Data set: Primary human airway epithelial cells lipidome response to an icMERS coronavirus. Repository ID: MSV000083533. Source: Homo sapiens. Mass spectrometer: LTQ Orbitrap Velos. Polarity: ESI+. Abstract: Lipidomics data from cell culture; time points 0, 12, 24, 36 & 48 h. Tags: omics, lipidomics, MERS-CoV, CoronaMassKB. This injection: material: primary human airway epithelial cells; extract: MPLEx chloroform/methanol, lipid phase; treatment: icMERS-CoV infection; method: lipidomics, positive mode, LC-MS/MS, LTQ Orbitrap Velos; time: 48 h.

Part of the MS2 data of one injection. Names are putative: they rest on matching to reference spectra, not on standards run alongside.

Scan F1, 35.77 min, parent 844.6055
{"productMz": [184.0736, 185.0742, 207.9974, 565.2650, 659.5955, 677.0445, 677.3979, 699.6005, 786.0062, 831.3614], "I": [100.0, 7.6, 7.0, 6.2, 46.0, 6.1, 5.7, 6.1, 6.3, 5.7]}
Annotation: phosphatidylserine; PS 40:2; C46H86NO10P; [M+H]+.
Annotated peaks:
- 659.5955 C43H79O4+ (C3H8NO6P lost)

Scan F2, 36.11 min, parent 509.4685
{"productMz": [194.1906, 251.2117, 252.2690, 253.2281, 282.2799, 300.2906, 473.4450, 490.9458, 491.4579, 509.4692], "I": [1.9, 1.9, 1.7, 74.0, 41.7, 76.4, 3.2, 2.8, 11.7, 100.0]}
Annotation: Best formula C31H60N2O3 as [M+H]+; not identified further.
Annotated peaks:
- 253.2281 C15H29N2O+
- 282.2799 C18H36NO+
- 300.2906 C18H38NO2+
- 473.4450 C31H57N2O+ (2 H2O lost)
- 491.4579 C31H59N2O2+ (H2O lost)
- 509.4692 C31H61N2O3+ precursor

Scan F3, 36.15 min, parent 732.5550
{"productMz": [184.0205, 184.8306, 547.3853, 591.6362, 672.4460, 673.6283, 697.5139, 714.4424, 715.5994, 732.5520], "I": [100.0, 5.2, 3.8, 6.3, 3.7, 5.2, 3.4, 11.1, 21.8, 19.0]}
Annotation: Unknown.

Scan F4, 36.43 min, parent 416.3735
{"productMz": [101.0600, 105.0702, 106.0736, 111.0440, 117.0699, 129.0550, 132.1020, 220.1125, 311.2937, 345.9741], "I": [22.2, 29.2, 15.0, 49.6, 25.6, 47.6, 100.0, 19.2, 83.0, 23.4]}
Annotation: Ion formula C24H50NO4+; adduct and structure open.
Annotated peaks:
- 101.0600 C5H9O2+
- 105.0702 C8H9+
- 111.0440 C6H7O2+
- 117.0699 C9H9+
- 129.0550 C6H9O3+
- 311.2937 C20H39O2+ (C4H11NO2 lost)

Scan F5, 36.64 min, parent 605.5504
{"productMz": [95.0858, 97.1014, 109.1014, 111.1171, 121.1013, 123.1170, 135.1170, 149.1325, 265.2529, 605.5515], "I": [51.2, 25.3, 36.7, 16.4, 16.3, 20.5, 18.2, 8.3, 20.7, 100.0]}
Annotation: C39H73O4+; most likely C39H74O5 as [M+H-H2O]+. No structure assigned. Class: Glycerolipids.
Annotated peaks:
- 95.0858 C7H11+
- 97.1014 C7H13+
- 109.1014 C8H13+
- 111.1171 C8H15+
- 121.1013 C9H13+
- 123.1170 C9H15+
- 135.1170 C10H15+
- 149.1325 C11H17+
- 265.2529 C18H33O+
- 605.5515 C39H73O4+ precursor

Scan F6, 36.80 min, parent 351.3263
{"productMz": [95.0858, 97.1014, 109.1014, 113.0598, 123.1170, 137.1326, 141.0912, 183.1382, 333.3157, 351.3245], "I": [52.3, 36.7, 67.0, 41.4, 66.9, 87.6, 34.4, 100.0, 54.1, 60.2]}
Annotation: Ion formula C23H43O2+; adduct and structure open.
Annotated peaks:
- 95.0858 C7H11+
- 97.1014 C7H13+
- 109.1014 C8H13+
- 113.0598 C6H9O2+
- 123.1170 C9H15+
- 137.1326 C10H17+
- 141.0912 C8H13O2+
- 183.1382 C11H19O2+ (C12H24 lost)
- 333.3157 C23H41O+ (H2O lost)
- 351.3245 C23H43O2+ precursor

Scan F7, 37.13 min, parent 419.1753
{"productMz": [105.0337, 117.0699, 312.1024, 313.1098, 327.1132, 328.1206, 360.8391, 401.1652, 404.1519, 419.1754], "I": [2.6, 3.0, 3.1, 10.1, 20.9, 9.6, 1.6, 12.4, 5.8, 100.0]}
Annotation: Putatively 1,4-bis(p-tolylamino)anthraquinone (C28H22N2O2, [M+H]+): Cc1ccc(Nc2ccc(Nc3ccc(C)cc3)c3c2C(=O)c2ccccc2C3=O)cc1.
Annotated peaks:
- 312.1024 C21H14NO2+ (*c1ccc(Nc2ccc(C)cc2)c2c1C(=O)c1ccccc1C2=O)
- 313.1098 C21H15NO2+•
- 327.1132 C21H15N2O2+ (*Nc1ccc(Nc2ccc(C)cc2)c2c1C(=O)c1ccccc1C2=O)
- 328.1206 C21H16N2O2+•
- 401.1652 C28H21N2O+ (H2O lost)
- 404.1519 C27H20N2O2+•
- 419.1754 C28H23N2O2+ precursor

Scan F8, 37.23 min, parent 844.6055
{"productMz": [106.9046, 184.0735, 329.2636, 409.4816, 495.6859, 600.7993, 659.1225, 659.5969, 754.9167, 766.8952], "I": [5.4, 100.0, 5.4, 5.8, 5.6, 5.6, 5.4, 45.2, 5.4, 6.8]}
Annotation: [M+H]+ of PS 40:2, C46H86NO10P (rule-based lipid annotation).
Annotated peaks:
- 659.5969 C43H79O4+ (C3H8NO6P lost)

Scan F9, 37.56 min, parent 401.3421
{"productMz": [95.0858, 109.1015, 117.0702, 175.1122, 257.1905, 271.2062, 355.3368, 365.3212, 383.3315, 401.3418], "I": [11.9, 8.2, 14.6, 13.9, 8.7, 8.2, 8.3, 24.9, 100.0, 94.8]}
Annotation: Ion formula C27H45O2+; adduct and structure open. Class: Steroids and steroid derivatives.
Annotated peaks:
- 95.0858 C7H11+
- 109.1015 C8H13+
- 117.0702 C9H9+
- 175.1122 C12H15O+
- 257.1905 C18H25O+ (C9H20O lost)
- 271.2062 C19H27O+ (C8H18O lost)
- 355.3368 C26H43+ (CH2O2 lost)
- 365.3212 C27H41+ (2 H2O lost)
- 383.3315 C27H43O+ (H2O lost)
- 401.3418 C27H45O2+ precursor

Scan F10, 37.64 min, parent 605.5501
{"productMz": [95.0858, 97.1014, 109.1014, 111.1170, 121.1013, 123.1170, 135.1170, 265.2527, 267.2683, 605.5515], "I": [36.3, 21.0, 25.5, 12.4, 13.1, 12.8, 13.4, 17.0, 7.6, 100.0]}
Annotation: Ion formula C39H73O4+; adduct and structure open.
Annotated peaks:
- 95.0858 C7H11+
- 97.1014 C7H13+
- 109.1014 C8H13+
- 111.1170 C8H15+
- 121.1013 C9H13+
- 123.1170 C9H15+
- 135.1170 C10H15+
- 265.2527 C18H33O+
- 267.2683 C18H35O+
- 605.5515 C39H73O4+ precursor

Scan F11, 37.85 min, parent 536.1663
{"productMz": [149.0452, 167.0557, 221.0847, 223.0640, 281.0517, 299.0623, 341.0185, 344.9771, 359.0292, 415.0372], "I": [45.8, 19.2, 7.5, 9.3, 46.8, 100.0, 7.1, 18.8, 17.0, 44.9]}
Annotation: No confident match or formula.

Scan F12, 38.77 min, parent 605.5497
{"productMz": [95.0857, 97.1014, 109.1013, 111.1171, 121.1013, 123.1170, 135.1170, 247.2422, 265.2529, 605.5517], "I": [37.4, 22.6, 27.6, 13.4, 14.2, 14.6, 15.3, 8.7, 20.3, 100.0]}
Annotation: Ion formula C39H73O4+; adduct and structure open. Class: Glycerolipids.
Annotated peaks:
- 95.0857 C7H11+
- 97.1014 C7H13+
- 109.1013 C8H13+
- 111.1171 C8H15+
- 121.1013 C9H13+
- 123.1170 C9H15+
- 135.1170 C10H15+
- 247.2422 C18H31+
- 265.2529 C18H33O+
- 605.5517 C39H73O4+ precursor
